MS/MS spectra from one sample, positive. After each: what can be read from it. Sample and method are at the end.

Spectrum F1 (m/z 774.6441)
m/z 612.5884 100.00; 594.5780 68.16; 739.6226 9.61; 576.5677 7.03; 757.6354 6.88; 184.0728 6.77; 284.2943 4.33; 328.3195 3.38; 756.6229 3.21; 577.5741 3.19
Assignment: Ion formula C44H88NO9+; adduct and structure open. Class: Sphingolipids. (p = 0.98). Elutes at 7.4 min.
Peak formulas, by exact mass: 284.2943 = C18H38NO+; 576.5677 = C38H74NO2+; 594.5780 = C38H76NO3+; 612.5884 = C38H78NO4+

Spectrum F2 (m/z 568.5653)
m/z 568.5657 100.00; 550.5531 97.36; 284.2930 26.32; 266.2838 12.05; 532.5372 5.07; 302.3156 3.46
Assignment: Ion formula C36H74NO3+; adduct and structure open. Class: Sphingolipids. (p = 1.00). Elutes at 7.1 min.
Peak formulas, by exact mass: 266.2838 = C18H36N+; 284.2930 = C18H38NO+; 550.5531 = C36H72NO2+ loss of H2O; 568.5657 = C36H74NO3+ (precursor)

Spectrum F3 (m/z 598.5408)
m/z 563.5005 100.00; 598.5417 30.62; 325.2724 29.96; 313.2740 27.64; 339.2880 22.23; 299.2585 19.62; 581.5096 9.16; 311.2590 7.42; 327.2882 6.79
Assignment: Lipid: DG 33:1 (C36H68O5, [M+NH4]+). Elutes at 7.8 min.
Peak formulas, by exact mass: 299.2585 = C18H35O3+; 311.2590 = C19H35O3+; 313.2740 = C19H37O3+; 325.2724 = C20H37O3+; 327.2882 = C20H39O3+; 339.2880 = C21H39O3+; 563.5005 = C36H67O4+ loss of H2O + NH3; 598.5417 = C36H72NO5+ (precursor)

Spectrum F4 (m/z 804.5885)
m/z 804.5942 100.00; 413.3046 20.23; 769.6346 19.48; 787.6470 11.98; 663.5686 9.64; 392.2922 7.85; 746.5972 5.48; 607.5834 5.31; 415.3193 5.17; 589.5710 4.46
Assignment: Ion formula C47H83NO7P+; adduct and structure open. Class: Glycerophospholipids. (p = 0.90). Elutes at 7.6 min.
Peak formulas, by exact mass: 415.3193 = C27H43O3+; 607.5834 = C43H75O+; 804.5942 = C47H83NO7P+ (precursor)

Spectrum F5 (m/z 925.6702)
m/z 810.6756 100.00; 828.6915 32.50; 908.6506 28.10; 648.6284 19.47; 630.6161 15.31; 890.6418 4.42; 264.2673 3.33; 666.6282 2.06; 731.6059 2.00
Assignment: Likely formula C48H93NO12S ([M+NH4]+, ion C48H97N2O12S+). (p = 0.97). Elutes at 7.2 min.
Peak formulas, by exact mass: 630.6161 = C42H80NO2+; 648.6284 = C42H82NO3+; 828.6915 = C48H94NO9+ loss of H3NO3S; 890.6418 = C48H92NO11S+ loss of H2O + NH3; 908.6506 = C48H94NO12S+ loss of NH3

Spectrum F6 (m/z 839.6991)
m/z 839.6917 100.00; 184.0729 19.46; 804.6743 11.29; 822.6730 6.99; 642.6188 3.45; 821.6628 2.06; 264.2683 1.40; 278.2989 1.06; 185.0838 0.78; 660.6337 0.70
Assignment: sphingomyelin; SM 44:3;O2; C49H95N2O6P; [M+H]+. Sum composition; the individual chains are not resolved. Elutes at 7.8 min.
Peak formulas, by exact mass: 184.0729 = C5H15NO4P+; 264.2683 = C18H34N+; 642.6188 = C43H80NO2+; 822.6730 = C49H93NO6P+ loss of NH3; 839.6917 = C49H96N2O6P+ (precursor)

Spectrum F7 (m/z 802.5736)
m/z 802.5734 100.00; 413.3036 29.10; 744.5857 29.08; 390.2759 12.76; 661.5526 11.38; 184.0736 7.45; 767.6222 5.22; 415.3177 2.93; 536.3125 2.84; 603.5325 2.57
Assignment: Ion formula C47H81NO7P+; adduct and structure open. (p = 0.98). Elutes at 7.1 min.
Peak formulas, by exact mass: 184.0736 = C5H15NO4P+; 390.2759 = C20H41NO4P+; 536.3125 = C29H47NO6P+; 603.5325 = C39H71O4+; 802.5734 = C47H81NO7P+ (precursor)

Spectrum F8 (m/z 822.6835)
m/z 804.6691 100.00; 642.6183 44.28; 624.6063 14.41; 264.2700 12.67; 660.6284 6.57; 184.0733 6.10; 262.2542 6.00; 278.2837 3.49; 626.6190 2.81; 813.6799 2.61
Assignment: Likely formula C49H91NO8 ([M+H]+, ion C49H92NO8+). Class: Sphingolipids. (p = 0.99). Elutes at 7.8 min.
Peak formulas, by exact mass: 262.2542 = C18H32N+; 264.2700 = C18H34N+; 624.6063 = C43H78NO+; 642.6183 = C43H80NO2+; 660.6284 = C43H82NO3+; 804.6691 = C49H90NO7+ loss of H2O

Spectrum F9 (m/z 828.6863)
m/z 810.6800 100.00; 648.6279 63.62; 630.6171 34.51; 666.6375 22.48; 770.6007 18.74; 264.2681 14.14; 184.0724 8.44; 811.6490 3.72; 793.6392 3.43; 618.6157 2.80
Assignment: Ion formula C48H94NO9+; adduct and structure open. (p = 0.98). Elutes at 7.2 min.
Peak formulas, by exact mass: 264.2681 = C18H34N+; 630.6171 = C42H80NO2+; 648.6279 = C42H82NO3+; 666.6375 = C42H84NO4+; 810.6800 = C48H92NO8+ loss of H2O

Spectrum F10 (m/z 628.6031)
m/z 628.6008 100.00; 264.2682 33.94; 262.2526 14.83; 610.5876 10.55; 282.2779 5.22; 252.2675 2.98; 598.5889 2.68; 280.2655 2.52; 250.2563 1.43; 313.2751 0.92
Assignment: ceramide; Cer 42:3;O2; C42H79NO3; [M+H-H2O]+. Sum composition; the individual chains are not resolved. Elutes at 7.6 min.
Peak formulas, by exact mass: 252.2675 = C17H34N+; 262.2526 = C18H32N+; 264.2682 = C18H34N+; 280.2655 = C18H34NO+; 282.2779 = C18H36NO+; 598.5889 = C41H76NO+ loss of CH2O; 628.6008 = C42H78NO2+ (precursor)

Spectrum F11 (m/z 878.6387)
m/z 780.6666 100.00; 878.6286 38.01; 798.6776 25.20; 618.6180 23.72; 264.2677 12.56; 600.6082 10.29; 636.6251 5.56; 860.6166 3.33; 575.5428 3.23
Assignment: Likely formula C47H91NO11S ([M+H]+, ion C47H92NO11S+). (p = 0.98). Elutes at 7.0 min.
Peak formulas, by exact mass: 264.2677 = C18H34N+; 600.6082 = C41H78NO+; 618.6180 = C41H80NO2+; 780.6666 = C47H90NO7+ loss of H2O4S; 798.6776 = C47H92NO8+ loss of SO3

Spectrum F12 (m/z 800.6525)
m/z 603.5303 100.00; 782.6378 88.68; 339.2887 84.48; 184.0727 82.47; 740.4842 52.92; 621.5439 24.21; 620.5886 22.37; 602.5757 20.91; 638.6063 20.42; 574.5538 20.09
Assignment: [M+H]+ of PC O-38:2, C46H90NO7P (rule-based lipid annotation). Elutes at 7.2 min.
Peak formulas, by exact mass: 184.0727 = C5H15NO4P+; 339.2887 = C21H39O3+; 574.5538 = C38H72NO2+; 638.6063 = C40H80NO4+; 782.6378 = C46H89NO6P+ loss of H2O

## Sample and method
Sample origin: Mus musculus
Treatment: high-fat diet (54% kcal lard)
Material: sciatic nerve
Method: QTOF positive mode
Strain: BKS (C57BLKS/J)
Time: 36 weeks of age
Genotype: db/+ heterozygote
Project: Metabolomics Workbench ST000780 - GNPS - High fat diet and sciatic nerves functions
Repository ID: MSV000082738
